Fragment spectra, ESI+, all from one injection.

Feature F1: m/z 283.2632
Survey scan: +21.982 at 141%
283.264|100 <C18H35O2+ precursor>, 276.942|1, 269.891|2, 265.211|1,
255.885|1, 251.180|2, 237.965|1, 169.123|2 <C10H17O2+ loss of C8H18>,
149.133|2 <C11H17+ loss of C7H18O2>, 135.118|2 <C10H15+ loss of C8H20O2>, 121.101|2 <C9H13+ loss of C9H22O2>, 111.079|1,
109.101|3 <C8H13+ loss of C10H22O2>, 107.086|1 <C8H11+ loss of C10H24O2>, 100.099|1, 97.101|2 <C7H13+ loss of C11H22O2>,
95.085|4 <C7H11+ loss of C11H24O2>, 93.069|1, 89.060|1, 85.101|2 <C6H13+ loss of C12H22O2>,
84.960|5, 83.085|3 <C6H11+>, 81.080|1, 81.070|4 <C6H9+>,
80.948|1, 71.085|4 <C5H11+>, 69.070|3 <C5H9+>, 67.054|2 <C5H7+>,
57.070|6 <C4H9+>
What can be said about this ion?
Composition C18H35O2+; not identified further. Likely class: Fatty Acyls. May be an in-source fragment. Estimated probability 1.00. RT = 14.7 min CE 32.

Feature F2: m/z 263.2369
248.909|16, 245.227|69 <C18H29+ loss of H2O>, 234.948|15, 230.938|15,
216.926|14, 208.885|34, 192.912|19, 190.873|16,
174.900|21, 165.162|21, 163.149|16, 161.132|19 <C12H17+ loss of C6H14O>,
151.148|29 <C11H19+ loss of C7H12O>, 149.132|16 <C11H17+ loss of C7H14O>, 147.117|17 <C11H15+ loss of C7H16O>, 137.134|15,
137.097|14 <C9H13O+ loss of C9H18>, 135.117|20 <C10H15+ loss of C8H16O>, 133.101|19 <C10H13+ loss of C8H18O>, 123.116|39 <C9H15+ loss of C9H16O>,
121.101|24 <C9H13+ loss of C9H18O>, 119.086|16 <C9H11+ loss of C9H20O>, 109.101|73 <C8H13+ loss of C10H18O>, 107.086|17 <C8H11+ loss of C10H20O>,
105.071|16, 99.081|13 <C6H11O+ loss of C12H20>, 97.101|14 <C7H13+ loss of C11H18O>, 95.085|100 <C7H11+ loss of C11H20O>,
93.070|20 <C7H9+ loss of C11H22O>, 84.960|27, 83.085|17 <C6H11+ loss of C12H20O>, 81.070|82 <C6H9+ loss of C12H22O>,
72.937|16, 69.070|15 <C5H9+ loss of C13H22O>, 67.055|38 <C5H7+ loss of C13H24O>, 57.070|14 <C4H9+>
Identity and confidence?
Composition C18H31O+; not identified further. Likely class: Fatty Acyls. Estimated probability 1.00. RT = 14.9 min CE 32.

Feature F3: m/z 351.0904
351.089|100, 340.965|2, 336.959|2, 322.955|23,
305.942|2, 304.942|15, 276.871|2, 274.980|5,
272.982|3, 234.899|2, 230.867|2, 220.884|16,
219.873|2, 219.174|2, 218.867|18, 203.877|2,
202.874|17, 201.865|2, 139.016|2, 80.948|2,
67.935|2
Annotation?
No annotation. RT = 14.5 min CE 32.

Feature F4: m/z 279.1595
265.023|10, 261.222|10, 251.076|5, 247.013|7,
243.214|4, 240.262|3, 235.011|13, 233.073|6,
232.923|4, 223.076|4, 217.002|16, 208.884|10,
205.002|8, 190.874|3, 186.989|6, 161.136|3,
149.051|3, 149.024|100 <C8H5O3+ loss of C8H18O>, 147.118|5 <C11H15+ loss of C5H8O4>, 137.132|4,
135.116|4 <C10H15+ loss of C6H8O4>, 123.118|9, 121.101|6 <C9H13+ loss of C7H10O4>, 109.101|10 <C8H13+ loss of C8H10O4>,
99.081|7 <C6H11O+ loss of C10H12O3>, 95.086|17 <C7H11+ loss of C9H12O4>, 84.960|8, 81.070|16 <C6H9+ loss of C10H14O4>,
80.948|5, 72.937|5, 71.086|8 <C5H11+>, 67.054|9 <C5H7+>,
57.070|10 <C4H9+>
What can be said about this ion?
Composition C16H23O4+; not identified further. Estimated probability 0.99. RT = 15.0 min CE 32.
Candidates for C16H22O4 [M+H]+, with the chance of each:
- 10% Dibutyl phthalate, CCCCOC(=O)c1ccccc1C(=O)OCCCC
- 6% Diisobutyl phthalate, CC(C)COC(=O)c1ccccc1C(=O)OCC(C)C
- 4% MEHP, CCCCC(CC)COC(=O)c1ccccc1C(=O)O
- 80% none of these

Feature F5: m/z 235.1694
235.170|100 <C15H23O2+ precursor>, 224.937|2, 217.196|4, 207.054|5,
206.927|7, 203.055|2, 191.183|1, 189.043|4,
188.916|3, 179.107|20 <C11H15O2+ loss of C4H8>, 176.915|2, 163.028|2,
161.132|1, 158.907|3, 151.075|1 <C9H11O2+ loss of C6H12>, 147.118|1 <C11H15+ loss of C4H8O2>,
147.079|1, 140.895|4, 137.133|2 <C10H17+ loss of C5H6O2>, 130.979|1,
123.117|3 <C9H15+ loss of C6H8O2>, 123.045|2 <C7H7O2+ loss of C8H16>, 121.100|1 <C9H13+ loss of C6H10O2>, 109.101|7 <C8H13+ loss of C7H10O2>,
106.964|3, 104.948|2, 97.101|2 <C7H13+ loss of C8H10O2>, 95.085|9 <C7H11+ loss of C8H12O2>,
84.959|2, 83.085|2 <C6H11+ loss of C9H12O2>, 81.070|5 <C6H9+ loss of C9H14O2>, 80.947|3,
71.086|1 <C5H11+ loss of C10H12O2>, 69.070|1 <C5H9+ loss of C10H14O2>, 67.054|3 <C5H7+ loss of C10H16O2>, 57.070|11 <C4H9+ loss of C11H14O2>
What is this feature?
Composition C15H23O2+; not identified further. Estimated probability 0.99. RT = 14.5 min CE 32.

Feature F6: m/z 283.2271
269.893|29, 251.180|53, 247.243|34, 213.969|26,
135.115|35, 133.084|27, 121.101|49 <C9H13+ loss of C8H18O3>, 109.102|64 <C8H13+ loss of C9H18O3>,
97.065|30 <C6H9O+ loss of C11H22O2>, 95.085|88 <C7H11+ loss of C10H20O3>, 89.059|24, 85.101|42 <C6H13+ loss of C11H18O3>,
84.960|98, 83.085|50 <C6H11+>, 81.070|71 <C6H9+>, 80.947|29,
71.049|36 <C4H7O+>, 69.070|48 <C5H9+>, 67.054|29 <C5H7+>, 57.070|100 <C4H9+>,
55.055|31 <C4H7+>
Annotation?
Composition C17H31O3+; not identified further. Estimated probability 0.97. RT = 14.7 min CE 32.
Candidates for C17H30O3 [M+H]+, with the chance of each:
- 5% CC(=O)OCC1C(C)(O)CCC(CC=C(C)C)C1(C)C
- 4% CC(=O)CCC=C(C)CCC1C(O)CCC(O)C1(C)C
- 4% 4-tridecyl-3,6-dioxabicyclo[3.1.0]hexan-2-one, CCCCCCCCCCCCCC1OC(=O)C2OC12
- 87% none of these

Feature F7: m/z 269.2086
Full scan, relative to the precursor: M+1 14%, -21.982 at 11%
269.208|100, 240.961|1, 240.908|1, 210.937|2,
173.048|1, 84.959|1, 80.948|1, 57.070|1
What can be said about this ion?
Not annotated. RT = 14.8 min CE 32.

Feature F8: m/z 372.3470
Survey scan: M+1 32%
356.066|4, 326.391|3, 326.305|100 <C20H40NO2+ loss of C2H6O>, 313.300|13,
283.264|64 <C18H35O2+ loss of C4H11NO>, 204.122|9, 158.118|31 <C8H16NO2+>, 144.102|37 <C7H14NO2+>,
144.079|2, 140.107|22 <C8H14NO+>, 135.115|2, 116.106|3,
116.070|8 <C5H10NO2+>, 102.054|3, 98.097|19 <C6H12N+>, 88.039|62 <C3H6NO2+>,
85.100|3, 80.948|2, 73.047|2, 71.085|3,
57.070|5 <C4H9+>
Identity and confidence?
Composition C22H46NO3+; not identified further. Estimated probability 0.94. RT = 15.0 min CE 32.

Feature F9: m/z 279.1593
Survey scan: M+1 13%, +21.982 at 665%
265.025|4, 251.078|2, 250.929|3, 247.014|4,
235.011|7, 233.071|3, 232.928|4, 217.001|7,
208.883|4, 205.001|4, 190.873|2, 186.991|3,
149.023|100 <C8H5O3+ loss of C8H18O>, 148.995|3, 109.102|2, 95.086|2,
84.960|6, 81.070|2, 80.948|4, 72.938|2,
57.070|4
What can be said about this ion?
Likely formula C16H22O4 ([M+H]+, ion C16H23O4+). Likely class: Benzene and substituted derivatives. Estimated probability 0.90. RT = 14.6 min CE 32.
Candidates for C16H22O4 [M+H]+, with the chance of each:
- 35% Dibutyl phthalate, CCCCOC(=O)c1ccccc1C(=O)OCCCC
- 19% O=C1CCC2(CC1)OOC1(O2)C2CC3CC(C2)CC1C3
- 6% Butyl isobutyl phthalate, CCCCOC(=O)c1ccccc1C(=O)OCC(C)C
- 5% Diisobutyl phthalate, CC(C)COC(=O)c1ccccc1C(=O)OCC(C)C
- 4% Octyl hydrogen phthalate, CCCCCCCCOC(=O)c1ccccc1C(=O)O
- 31% none of these

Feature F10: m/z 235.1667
235.169|100 <C15H23O2+ precursor>, 224.936|2, 217.196|1, 207.055|4,
206.926|6, 190.898|1, 189.043|3, 188.917|3,
188.017|1, 179.107|20 <C11H15O2+ loss of C4H8>, 176.917|2, 163.029|2,
158.906|4, 151.076|1 <C9H11O2+ loss of C6H12>, 140.895|4, 135.117|1 <C10H15+ loss of C5H8O2>,
123.116|3 <C9H15+ loss of C6H8O2>, 123.044|2 <C7H7O2+ loss of C8H16>, 109.101|2 <C8H13+ loss of C7H10O2>, 106.964|4,
104.948|2, 100.991|1, 95.086|3 <C7H11+ loss of C8H12O2>, 84.960|3,
81.070|2 <C6H9+ loss of C9H14O2>, 80.948|2, 67.054|2 <C5H7+ loss of C10H16O2>, 57.070|11 <C4H9+ loss of C11H14O2>,
56.965|1
Which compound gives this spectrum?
Composition C15H23O2+; not identified further. Estimated probability 0.92. RT = 14.5 min CE 32.
Candidates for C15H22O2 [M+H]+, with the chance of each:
- 7% 3,5-Ditert-butyl-4-hydroxybenzaldehyde, CC(C)(C)c1cc(C=O)cc(C(C)(C)C)c1O
- 4% 3,5-Di-tert-butylsalicylaldehyde, CC(C)(C)c1cc(C=O)c(O)c(C(C)(C)C)c1
- 89% none of these

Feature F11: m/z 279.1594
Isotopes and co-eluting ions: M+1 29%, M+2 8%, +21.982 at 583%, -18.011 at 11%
265.023|4, 264.869|2, 251.080|4, 249.032|2,
247.014|4, 236.876|2, 235.011|10, 233.072|4,
232.922|5, 217.002|8, 208.884|6, 205.002|6,
186.991|4, 183.118|6 <C14H15+ loss of C2H8O4>, 149.023|100 <C8H5O3+ loss of C8H18O>, 123.117|2,
109.102|4, 95.086|4 <C7H11+ loss of C9H12O4>, 84.960|7, 81.070|4 <C6H9+ loss of C10H14O4>,
80.948|5, 67.055|3, 57.070|7 <C4H9+>
What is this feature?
Composition C16H23O4+; not identified further. Likely class: Benzene and substituted derivatives. Estimated probability 1.00. RT = 14.7 min CE 32.
Candidates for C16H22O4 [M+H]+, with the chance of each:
- 26% Dibutyl phthalate, CCCCOC(=O)c1ccccc1C(=O)OCCCC
- 17% O=C1CCC2(CC1)OOC1(O2)C2CC3CC(C2)CC1C3
- 7% Diisobutyl phthalate, CC(C)COC(=O)c1ccccc1C(=O)OCC(C)C
- 4% Octyl hydrogen phthalate, CCCCCCCCOC(=O)c1ccccc1C(=O)O
- 46% none of these

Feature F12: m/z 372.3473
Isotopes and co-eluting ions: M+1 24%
326.305|26 <C20H40NO2+ loss of C2H6O>, 313.301|37, 312.300|11, 311.292|3,
286.013|3, 283.263|100 <C18H35O2+ loss of C4H11NO>, 158.118|9 <C8H16NO2+>, 144.102|12 <C7H14NO2+>,
140.108|4 <C8H14NO+>, 116.108|4, 98.097|12 <C6H12N+>, 88.075|3,
86.097|2, 80.948|5, 73.047|4, 71.086|3,
57.070|5 <C4H9+>
Annotation?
Composition C22H46NO3+; not identified further. Estimated probability 0.94. RT = 14.9 min CE 32.

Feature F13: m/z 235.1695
235.169|100 <C15H23O2+ precursor>, 217.195|9, 210.163|2, 207.055|4,
206.927|9, 189.043|4, 188.916|4, 179.143|2 <C12H19O+ loss of C3H4O>,
179.107|22 <C11H15O2+ loss of C4H8>, 176.917|2, 170.908|2, 163.027|3,
161.134|3 <C12H17+ loss of C3H6O2>, 158.905|5, 147.118|3 <C11H15+ loss of C4H8O2>, 145.020|2,
140.895|6, 137.096|2 <C9H13O+ loss of C6H10O>, 133.101|3 <C10H13+ loss of C5H10O2>, 123.116|3 <C9H15+ loss of C6H8O2>,
121.100|3 <C9H13+ loss of C6H10O2>, 112.111|2, 109.101|5 <C8H13+ loss of C7H10O2>, 107.086|2 <C8H11+ loss of C7H12O2>,
106.964|6, 104.948|3, 95.085|6 <C7H11+ loss of C8H12O2>, 93.070|3 <C7H9+ loss of C8H14O2>,
91.054|2 <C7H7+ loss of C8H16O2>, 84.959|5, 81.070|5 <C6H9+ loss of C9H14O2>, 80.948|4,
69.070|3 <C5H9+ loss of C10H14O2>, 67.054|3 <C5H7+ loss of C10H16O2>, 57.070|11 <C4H9+ loss of C11H14O2>, 56.965|2
Annotation?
Composition C15H23O2+; not identified further. Estimated probability 0.98. RT = 15.0 min CE 32.
Candidates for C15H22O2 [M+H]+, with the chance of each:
- 10% 3,5-Ditert-butyl-4-hydroxybenzaldehyde, CC(C)(C)c1cc(C=O)cc(C(C)(C)C)c1O
- 6% 14-deoxy-aspergiketone, C=C1CCC2(O)CC1C(C)C(=O)C2C=C(C)C
- 84% none of these

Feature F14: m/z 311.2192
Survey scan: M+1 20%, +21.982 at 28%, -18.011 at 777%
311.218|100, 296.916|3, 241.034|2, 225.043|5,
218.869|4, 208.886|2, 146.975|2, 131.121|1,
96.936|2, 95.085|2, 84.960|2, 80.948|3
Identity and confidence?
Unknown. RT = 14.6 min CE 32.

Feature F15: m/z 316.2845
298.310|20, 215.143|4, 134.082|9 <C5H12NO3+ loss of C13H26>, 106.086|100 <C4H12NO2+>,
102.092|7 <C5H12NO+>, 88.076|69 <C4H10NO+>, 85.101|11 <C6H13+>, 79.085|4,
79.074|6, 74.060|5 <C3H8NO+>, 71.086|19 <C5H11+>, 70.065|21 <C4H8N+>,
57.070|28 <C4H9+>
What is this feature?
Composition C18H38NO3+; not identified further. Estimated probability 1.00. RT = 14.6 min CE 32.
Candidates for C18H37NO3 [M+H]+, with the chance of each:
- 25% N,N-bis(2-hydroxyethyl)tetradecanamide, CCCCCCCCCCCCCC(=O)N(CCO)CCO
- 75% none of these

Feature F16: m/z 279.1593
265.023|5, 261.222|4, 251.078|4, 250.850|3,
247.011|5, 236.880|3, 235.012|13, 233.069|4,
232.924|5, 217.000|11, 208.885|6, 205.087|2,
205.001|6, 190.873|2, 186.991|4, 149.023|100 <C8H5O3+ loss of C8H18O>,
148.996|4, 137.133|3, 123.116|4 <C9H15+ loss of C7H8O4>, 121.101|3,
109.101|7 <C8H13+ loss of C8H10O4>, 107.085|3, 95.085|8 <C7H11+ loss of C9H12O4>, 84.959|8,
81.069|8 <C6H9+ loss of C10H14O4>, 80.948|5, 72.937|3, 67.054|5 <C5H7+>,
57.070|4 <C4H9+>
What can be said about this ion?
Likely formula C16H22O4 ([M+H]+, ion C16H23O4+). Estimated probability 0.90. RT = 14.7 min CE 32.
Candidates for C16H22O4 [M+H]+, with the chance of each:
- 35% Dibutyl phthalate, CCCCOC(=O)c1ccccc1C(=O)OCCCC
- 8% Diisobutyl phthalate, CC(C)COC(=O)c1ccccc1C(=O)OCC(C)C
- 5% O=C1CCC2(CC1)OOC1(O2)C2CC3CC(C2)CC1C3
- 5% Butyl isobutyl phthalate, CCCCOC(=O)c1ccccc1C(=O)OCC(C)C
- 3% Octyl hydrogen phthalate, CCCCCCCCOC(=O)c1ccccc1C(=O)O
- 44% none of these

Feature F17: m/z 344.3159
344.317|100 <C20H42NO3+ precursor>, 326.344|2, 326.313|1, 326.218|21,
314.967|3, 312.189|2, 302.809|2, 296.952|8,
284.294|9, 278.943|3, 255.233|5 <C16H31O2+ loss of C4H11NO>, 220.883|1,
218.869|1, 202.874|2, 134.081|26 <C5H12NO3+>, 116.071|3 <C5H10NO2+>,
88.076|6 <C4H10NO+>, 86.083|1, 85.101|3 <C6H13+>, 80.948|2,
74.060|18 <C3H8NO+>, 71.085|5 <C5H11+>, 61.986|1, 60.045|2 <C2H6NO+>,
57.070|4 <C4H9+>, 56.050|2 <C3H6N+>
What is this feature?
Composition C20H42NO3+; not identified further. Estimated probability 0.96. RT = 14.9 min CE 32.

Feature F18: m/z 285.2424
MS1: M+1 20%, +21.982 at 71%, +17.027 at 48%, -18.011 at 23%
271.227|63 <C16H31O3+ loss of CH2>, 267.211|58, 258.881|21, 256.884|42,
253.218|49, 243.176|35, 238.872|22, 235.208|49,
225.223|29, 217.195|43 <C16H25+ loss of CH8O3>, 211.150|21, 175.151|25,
173.130|22, 171.119|33, 161.134|34, 159.119|29,
157.102|36, 147.115|22, 145.102|46 <C11H13+ loss of C6H20O3>, 137.097|22 <C9H13O+ loss of C8H20O2>,
133.101|25 <C10H13+ loss of C7H20O3>, 127.112|94 <C8H15O+ loss of C9H18O2>, 123.117|28 <C9H15+ loss of C8H18O3>, 121.101|28 <C9H13+ loss of C8H20O3>,
119.087|23, 109.102|92 <C8H13+ loss of C9H20O3>, 105.070|24 <C8H9+ loss of C9H24O3>, 97.101|36 <C7H13+ loss of C10H20O3>,
95.086|68 <C7H11+ loss of C10H22O3>, 93.070|23 <C7H9+ loss of C10H24O3>, 84.960|90, 83.086|42 <C6H11+>,
81.070|64 <C6H9+>, 80.948|33, 69.070|30 <C5H9+>, 57.070|100 <C4H9+>
Identity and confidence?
Composition C17H33O3+; not identified further. Estimated probability 0.96. RT = 14.6 min CE 32.

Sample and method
Instrument: Thermo Q Exactive HF-X Orbitrap
Preparation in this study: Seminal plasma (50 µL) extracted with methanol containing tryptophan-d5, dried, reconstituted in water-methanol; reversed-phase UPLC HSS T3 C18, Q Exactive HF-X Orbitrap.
Run type: pooled QC
Sample: chromatography: Reversed phase; Acquity UPLC HSS T3 C18 (100 x 2.1mm, 1.8um); material: Seminal plasma
Data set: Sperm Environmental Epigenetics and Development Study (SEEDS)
